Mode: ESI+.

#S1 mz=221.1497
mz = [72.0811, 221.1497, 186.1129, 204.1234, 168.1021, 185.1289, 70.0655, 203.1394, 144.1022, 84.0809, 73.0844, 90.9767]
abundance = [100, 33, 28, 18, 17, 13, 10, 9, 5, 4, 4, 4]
assignment = ["C4H10N+", "C9H21N2O4+ precursor", "C9H16NO3+", "C9H18NO4+", "C9H14NO2+", "C9H17N2O2+", "C4H8N+", "C9H19N2O3+", "C7H14NO2+", "C5H10N+", "", ""]
Identity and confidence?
Composition C9H21N2O4+; not identified further. Likely class: Organooxygen compounds. It comes off at 0.2 min.

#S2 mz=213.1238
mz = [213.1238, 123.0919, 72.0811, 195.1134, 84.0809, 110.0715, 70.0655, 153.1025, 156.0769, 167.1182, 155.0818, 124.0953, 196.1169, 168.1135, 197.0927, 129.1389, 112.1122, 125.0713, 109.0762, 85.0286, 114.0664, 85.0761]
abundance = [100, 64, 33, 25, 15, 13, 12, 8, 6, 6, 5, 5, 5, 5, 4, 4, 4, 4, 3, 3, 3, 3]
assignment = ["C10H17N2O3+ precursor", "C7H11N2+", "C4H10N+", "C10H15N2O2+", "C5H10N+", "", "C4H8N+", "C8H13N2O+", "", "C9H15N2O+", "C7H11N2O2+", "", "", "", "C9H13N2O3+", "C7H17N2+", "C7H14N+", "C6H9N2O+", "C6H9N2+", "C4H5O2+", "", "C4H9N2+"]
Best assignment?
Composition C10H17N2O3+; not identified further. It comes off at 0.3 min.

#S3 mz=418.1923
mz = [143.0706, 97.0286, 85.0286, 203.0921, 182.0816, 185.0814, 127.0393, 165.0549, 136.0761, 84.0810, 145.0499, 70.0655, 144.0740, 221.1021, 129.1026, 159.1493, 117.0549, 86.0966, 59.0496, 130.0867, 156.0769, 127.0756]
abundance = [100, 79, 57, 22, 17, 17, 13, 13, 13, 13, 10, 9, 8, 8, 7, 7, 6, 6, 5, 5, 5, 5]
assignment = ["C7H11O3+", "C5H5O2+", "C4H5O2+", "C9H15O5+", "C9H12NO3+", "C9H13O4+", "C6H7O3+", "C9H9O3+", "", "", "C6H9O4+", "", "", "C9H17O6+", "", "", "C5H9O3+", "", "C3H7O+", "", "", "C7H11O2+"]
Which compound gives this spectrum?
C15H32NO12+; most likely C15H28O12 as [M+NH4]+. No structure assigned. It comes off at 0.3 min.
Chance of each structure for C15H28O12 [M+NH4]+: CC(O)COC1C(O)C(CO)OC(OC2C(CO)OC(O)C(O)C2O)C1O 0.05 | CC(O)COCC1OC(OC2(CO)OC(CO)C(O)C2O)C(O)C(O)C1O 0.05 | CC(O)COC1C(OC2C(CO)OC(O)C(O)C2O)OC(CO)C(O)C1O 0.04 | something else 0.86

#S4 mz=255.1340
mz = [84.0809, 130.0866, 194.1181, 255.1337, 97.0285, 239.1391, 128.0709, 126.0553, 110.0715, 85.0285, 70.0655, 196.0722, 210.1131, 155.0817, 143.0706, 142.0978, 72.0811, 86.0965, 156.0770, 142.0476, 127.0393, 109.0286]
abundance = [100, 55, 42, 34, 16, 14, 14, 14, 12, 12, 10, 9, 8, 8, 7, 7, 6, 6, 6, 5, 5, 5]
assignment = ["C5H10N+", "C6H12NO2+", "C11H16NO2+", "C12H19N2O4+ precursor", "C5H5O2+", "", "C6H10NO2+", "C6H8NO2+", "", "C4H5O2+", "C4H8N+", "", "C11H16NO3+", "C7H11N2O2+", "C7H11O3+", "", "C4H10N+", "C5H12N+", "", "", "C6H7O3+", "C6H5O2+"]
Best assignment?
C12H19N2O4+; most likely C12H18N2O4 as [M+H]+. No structure assigned. Likely class: Carboxylic acids and derivatives. It comes off at 0.3 min.
Chance of each structure for C12H18N2O4 [M+H]+: Pyridosine, Cc1cc(=O)c(O)cn1CCCCC(N)C(=O)O 0.12 | Furosine, NC(CCCCNCC(=O)c1ccco1)C(=O)O 0.07 | something else 0.81

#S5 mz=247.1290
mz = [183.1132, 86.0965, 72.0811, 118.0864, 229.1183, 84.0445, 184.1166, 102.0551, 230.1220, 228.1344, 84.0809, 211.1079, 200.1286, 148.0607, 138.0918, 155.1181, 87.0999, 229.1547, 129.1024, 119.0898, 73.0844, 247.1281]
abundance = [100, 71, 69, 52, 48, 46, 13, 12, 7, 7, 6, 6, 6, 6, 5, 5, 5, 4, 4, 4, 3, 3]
assignment = ["C9H15N2O2+", "C5H12N+", "C4H10N+", "C5H12NO2+", "C10H17N2O4+", "C4H6NO+", "", "C4H8NO2+", "", "", "C5H10N+", "C10H15N2O3+", "", "C5H10NO4+", "C8H12NO+", "C8H15N2O+", "", "", "C6H13N2O+", "", "", "C10H19N2O5+ precursor"]
Which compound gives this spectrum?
C10H19N2O5+; most likely C10H18N2O5 as [M+H]+. No structure assigned. Likely class: Carboxylic acids and derivatives. It comes off at 0.4 min.
Chance of each structure for C10H18N2O5 [M+H]+: H-glu-val-oh, CC(C)C(NC(=O)C(N)CCC(=O)O)C(=O)O 0.49 | gamma-glutamylvaline, CC(C)C(NC(=O)CCC(N)C(=O)O)C(=O)O 0.09 | something else 0.42

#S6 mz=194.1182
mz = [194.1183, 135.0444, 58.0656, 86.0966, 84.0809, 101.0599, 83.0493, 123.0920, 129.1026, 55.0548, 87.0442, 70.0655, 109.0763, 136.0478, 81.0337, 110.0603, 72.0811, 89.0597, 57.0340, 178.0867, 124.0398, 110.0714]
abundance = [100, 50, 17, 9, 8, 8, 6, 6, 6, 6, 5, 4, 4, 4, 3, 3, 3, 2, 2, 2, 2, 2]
assignment = ["C11H16NO2+ precursor", "C8H7O2+", "C3H8N+", "C5H12N+", "C5H10N+", "C5H9O2+", "C5H7O+", "", "", "C4H7+", "C4H7O2+", "C4H8N+", "", "", "C5H5O+", "C6H8NO+", "C4H10N+", "", "C3H5O+", "C10H12NO2+", "", ""]
Which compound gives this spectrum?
Composition C11H16NO2+; not identified further. It comes off at 0.4 min.
Chance of each structure for C11H16NO2 [M]+: (4-carboxyphenyl)methyl-trimethylazanium, C[N+](C)(C)Cc1ccc(C(=O)O)cc1 0.30 | (3-carboxyphenyl)methyl-trimethylazanium, C[N+](C)(C)Cc1cccc(C(=O)O)c1 0.04 | something else 0.66

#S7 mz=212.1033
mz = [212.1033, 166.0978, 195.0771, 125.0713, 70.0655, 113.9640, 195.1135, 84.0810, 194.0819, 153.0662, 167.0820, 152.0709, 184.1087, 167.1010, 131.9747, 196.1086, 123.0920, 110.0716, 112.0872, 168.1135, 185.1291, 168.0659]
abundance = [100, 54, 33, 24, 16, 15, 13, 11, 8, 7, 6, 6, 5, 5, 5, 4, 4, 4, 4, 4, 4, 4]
assignment = ["C9H14N3O3+ precursor", "C8H12N3O+", "C9H11N2O3+", "C6H9N2O+", "C4H8N+", "", "", "C5H10N+", "", "C7H9N2O2+", "C8H11N2O2+", "C8H10NO2+", "C8H14N3O2+", "", "", "", "C7H11N2+", "C5H8N3+", "C5H10N3+", "C8H14N3O+", "", "C8H10NO3+"]
What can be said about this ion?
C9H14N3O3+; most likely C9H13N3O3 as [M+H]+. No structure assigned. Likely class: Carboxylic acids and derivatives. It comes off at 0.4 min.

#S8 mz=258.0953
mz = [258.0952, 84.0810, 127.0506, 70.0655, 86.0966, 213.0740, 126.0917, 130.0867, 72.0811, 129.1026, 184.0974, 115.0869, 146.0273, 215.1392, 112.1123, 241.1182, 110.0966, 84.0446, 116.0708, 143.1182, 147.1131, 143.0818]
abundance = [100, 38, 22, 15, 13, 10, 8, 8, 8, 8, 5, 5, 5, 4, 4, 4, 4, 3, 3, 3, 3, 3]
assignment = ["C9H17NNaO6+ precursor", "C5H10N+", "", "C4H8N+", "C5H12N+", "C8H14NaO5+", "C7H12NO+", "C6H12NO2+", "C4H10N+", "", "C9H14NO3+", "", "", "", "C7H14N+", "", "C7H12N+", "C4H6NO+", "C5H10NO2+", "", "", ""]
What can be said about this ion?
Composition C9H17NNaO6+; not identified further. This ion alone may not settle the call. It comes off at 0.4 min.

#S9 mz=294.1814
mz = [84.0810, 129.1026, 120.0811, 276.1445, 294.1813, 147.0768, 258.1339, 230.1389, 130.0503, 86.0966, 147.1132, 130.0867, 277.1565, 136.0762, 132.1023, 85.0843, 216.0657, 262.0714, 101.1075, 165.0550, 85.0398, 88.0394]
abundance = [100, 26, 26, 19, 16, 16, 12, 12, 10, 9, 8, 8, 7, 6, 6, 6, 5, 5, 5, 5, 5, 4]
assignment = ["C5H10N+", "C6H13N2O+", "C8H10N+", "", "C15H24N3O3+ precursor", "C5H11N2O3+", "", "", "C5H8NO3+", "C5H12N+", "C6H15N2O2+", "C6H12NO2+", "", "C8H10NO+", "C6H14NO2+", "", "", "", "C5H13N2+", "C9H9O3+", "C3H5N2O+", ""]
Identity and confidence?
Composition C15H24N3O3+; not identified further. It comes off at 0.4 min.

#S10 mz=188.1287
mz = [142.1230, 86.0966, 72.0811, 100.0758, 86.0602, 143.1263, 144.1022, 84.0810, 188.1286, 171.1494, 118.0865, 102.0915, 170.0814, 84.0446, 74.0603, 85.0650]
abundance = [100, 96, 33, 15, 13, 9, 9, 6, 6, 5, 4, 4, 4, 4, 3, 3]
assignment = ["C8H16NO+", "C5H12N+", "C4H10N+", "", "C4H8NO+", "", "C7H14NO2+", "C5H10N+", "C9H18NO3+ precursor", "", "C5H12NO2+", "", "", "C4H6NO+", "C3H8NO+", "C5H9O+"]
What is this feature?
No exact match. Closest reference: Gly-Ile, CCC(C)C(NC(=O)CN)C(=O)O ([M+H]+ 189.1234), shifted by -0.9952 (+CH -N). Likely C9H17NO3, observed as [M+H]+. The formula is firmer than the structure. It comes off at 0.4 min.

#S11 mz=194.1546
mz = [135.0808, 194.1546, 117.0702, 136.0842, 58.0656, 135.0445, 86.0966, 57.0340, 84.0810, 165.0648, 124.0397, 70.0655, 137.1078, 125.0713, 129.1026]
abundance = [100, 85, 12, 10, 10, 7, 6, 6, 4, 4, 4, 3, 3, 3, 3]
assignment = ["C9H11O+", "C12H20NO+ precursor", "C9H9+", "", "C3H8N+", "", "C5H12N+", "C3H5O+", "", "", "", "", "", "", ""]
Best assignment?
Composition C12H20NO+; not identified further. It comes off at 0.4 min.

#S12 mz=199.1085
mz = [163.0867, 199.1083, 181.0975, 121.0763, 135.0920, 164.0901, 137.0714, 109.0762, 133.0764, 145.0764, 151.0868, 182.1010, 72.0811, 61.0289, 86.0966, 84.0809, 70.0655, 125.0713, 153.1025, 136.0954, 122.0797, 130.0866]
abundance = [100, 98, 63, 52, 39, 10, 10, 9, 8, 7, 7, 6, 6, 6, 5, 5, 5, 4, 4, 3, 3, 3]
assignment = ["C9H11N2O+", "C9H15N2O3+ precursor", "C9H13N2O2+", "C7H9N2+", "C8H11N2+", "", "C7H9N2O+", "C6H9N2+", "C8H9N2+", "C9H9N2+", "C8H11N2O+", "", "C4H10N+", "C2H5O2+", "C5H12N+", "C5H10N+", "C4H8N+", "", "", "", "", ""]
Best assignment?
C9H15N2O3+; most likely C9H14N2O3 as [M+H]+. No structure assigned. It comes off at 0.5 min.
Chance of each structure for C9H14N2O3 [M+H]+: 2-Methyl-3-(2',3',4'-trihydroxybutyl)pyrazine, Cc1nccnc1CC(O)C(O)CO 0.26 | 4-(6-methylpyrazin-2-yl)butane-1,2,3-triol, Cc1cncc(CC(O)C(O)CO)n1 0.22 | something else 0.52

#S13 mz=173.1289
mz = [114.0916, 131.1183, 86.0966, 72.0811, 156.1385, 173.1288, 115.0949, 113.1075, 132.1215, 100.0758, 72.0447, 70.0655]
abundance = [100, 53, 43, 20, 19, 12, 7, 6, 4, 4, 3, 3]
assignment = ["C6H12NO+", "C6H15N2O+", "C5H12N+", "C4H10N+", "", "C8H17N2O2+ precursor", "", "C6H13N2+", "", "", "", ""]
Best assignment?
Composition C8H17N2O2+; not identified further. May be an in-source fragment. It comes off at 0.5 min.

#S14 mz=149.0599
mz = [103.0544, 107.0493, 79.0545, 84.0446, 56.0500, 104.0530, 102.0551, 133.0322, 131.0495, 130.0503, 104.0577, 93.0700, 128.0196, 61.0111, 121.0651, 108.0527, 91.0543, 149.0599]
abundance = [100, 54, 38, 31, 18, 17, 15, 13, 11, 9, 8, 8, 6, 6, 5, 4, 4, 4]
assignment = ["C8H7+", "C7H7O+", "C6H7+", "", "", "", "", "", "C9H7O+", "", "", "C7H9+", "", "", "C8H9O+", "", "", "C9H9O2+ precursor"]
Identity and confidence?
C9H9O2+; most likely C9H8O2 as [M+H]+. No structure assigned. It comes off at 0.5 min.

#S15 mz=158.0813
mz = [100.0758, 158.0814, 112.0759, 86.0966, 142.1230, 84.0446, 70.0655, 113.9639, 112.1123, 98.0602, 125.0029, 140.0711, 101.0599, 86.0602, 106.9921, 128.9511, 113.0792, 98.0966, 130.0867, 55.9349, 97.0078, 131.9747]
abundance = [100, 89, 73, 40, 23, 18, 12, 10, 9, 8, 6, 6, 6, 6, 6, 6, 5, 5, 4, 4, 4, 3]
assignment = ["C5H10NO+", "C7H12NO3+ precursor", "C6H10NO+", "C5H12N+", "", "C4H6NO+", "C4H8N+", "", "", "C5H8NO+", "", "C7H10NO2+", "C5H9O2+", "C4H8NO+", "", "", "", "", "C6H12NO2+", "", "", ""]
What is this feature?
C7H12NO3+; most likely C7H11NO3 as [M+H]+. No structure assigned. It comes off at 0.5 min.
Chance of each structure for C7H11NO3 [M+H]+: N-acetylproline, CC(=O)N1CCCC1C(=O)O 0.19 | something else 0.81

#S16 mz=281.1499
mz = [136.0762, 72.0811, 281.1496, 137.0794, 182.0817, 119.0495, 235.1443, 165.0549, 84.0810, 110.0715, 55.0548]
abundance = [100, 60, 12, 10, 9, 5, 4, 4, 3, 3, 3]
assignment = ["C8H10NO+", "C4H10N+", "C14H21N2O4+ precursor", "", "C9H12NO3+", "C8H7O+", "", "", "", "", ""]
What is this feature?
Composition C14H21N2O4+; not identified further. Likely class: Carboxylic acids and derivatives. It comes off at 0.6 min.

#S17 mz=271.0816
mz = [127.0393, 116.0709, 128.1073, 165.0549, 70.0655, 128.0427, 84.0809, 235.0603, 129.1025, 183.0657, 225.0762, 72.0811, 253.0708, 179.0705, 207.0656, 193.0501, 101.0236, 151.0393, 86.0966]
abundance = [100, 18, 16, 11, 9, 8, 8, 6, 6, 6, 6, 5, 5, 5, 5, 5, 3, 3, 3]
assignment = ["C6H7O3+", "", "", "C9H9O3+", "", "", "", "C12H11O5+", "", "C9H11O4+", "C11H13O5+", "", "C12H13O6+", "C10H11O3+", "C11H11O4+", "C10H9O4+", "", "", ""]
Identity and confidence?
Composition C12H15O7+; not identified further. It comes off at 0.6 min.

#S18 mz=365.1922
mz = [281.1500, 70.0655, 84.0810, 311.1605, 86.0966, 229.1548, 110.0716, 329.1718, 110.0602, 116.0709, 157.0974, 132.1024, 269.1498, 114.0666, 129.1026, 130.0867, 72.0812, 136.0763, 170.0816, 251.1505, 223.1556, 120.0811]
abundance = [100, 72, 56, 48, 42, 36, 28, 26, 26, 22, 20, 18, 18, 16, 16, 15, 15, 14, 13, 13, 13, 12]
assignment = ["C14H21N2O4+", "C4H8N+", "C5H10N+", "C15H23N2O5+", "C5H12N+", "C11H21N2O3+", "", "C15H25N2O6+", "C6H8NO+", "C5H10NO2+", "C7H13N2O2+", "C6H14NO2+", "C13H21N2O4+", "", "C6H13N2O+", "C6H12NO2+", "C4H10N+", "C8H10NO+", "C8H12NO3+", "", "", "C8H10N+"]
Best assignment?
C15H29N2O8+; most likely C15H28N2O8 as [M+H]+. No structure assigned. It comes off at 0.7 min.

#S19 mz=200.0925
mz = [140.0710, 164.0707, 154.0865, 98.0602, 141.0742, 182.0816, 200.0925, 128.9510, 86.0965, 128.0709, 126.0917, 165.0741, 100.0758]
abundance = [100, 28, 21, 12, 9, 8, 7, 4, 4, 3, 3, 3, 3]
assignment = ["C7H10NO2+", "C9H10NO2+", "C8H12NO2+", "C5H8NO+", "", "C9H12NO3+", "C9H14NO4+ precursor", "", "C5H12N+", "", "", "", ""]
What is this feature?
Composition C9H14NO4+; not identified further. It comes off at 0.7 min.

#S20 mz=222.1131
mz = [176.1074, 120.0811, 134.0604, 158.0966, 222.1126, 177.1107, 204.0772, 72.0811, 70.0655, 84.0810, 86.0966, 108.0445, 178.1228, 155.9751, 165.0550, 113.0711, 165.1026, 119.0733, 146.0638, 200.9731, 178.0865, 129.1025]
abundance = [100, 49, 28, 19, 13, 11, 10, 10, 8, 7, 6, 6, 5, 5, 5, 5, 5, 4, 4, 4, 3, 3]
assignment = ["C11H14NO+", "C8H10N+", "C8H8NO+", "C11H12N+", "C12H16NO3+ precursor", "", "", "C4H10N+", "C4H8N+", "C5H10N+", "C5H12N+", "C6H6NO+", "C11H16NO+", "", "C9H9O3+", "", "", "", "", "", "", ""]
Which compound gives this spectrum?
C12H16NO3+; most likely C12H15NO3 as [M+H]+. No structure assigned. It comes off at 0.7 min.
Chance of each structure for C12H15NO3 [M+H]+: 3-phenyl-2-(propanoylamino)propanoic acid, CCC(=O)NC(Cc1ccccc1)C(=O)O 0.07 | 2-(2-oxopropylamino)-3-phenylpropanoic acid, CC(=O)CNC(Cc1ccccc1)C(=O)O 0.04 | something else 0.89

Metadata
Organism: Homo sapiens
Instrument: Q Exactive
Study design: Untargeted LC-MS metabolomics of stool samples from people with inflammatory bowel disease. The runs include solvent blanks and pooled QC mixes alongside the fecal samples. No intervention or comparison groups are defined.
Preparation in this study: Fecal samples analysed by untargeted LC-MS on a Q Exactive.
Material: feces
Clinical group: inflammatory bowel disease
Data set: IBD Stool Samples Metabolomics
Accession: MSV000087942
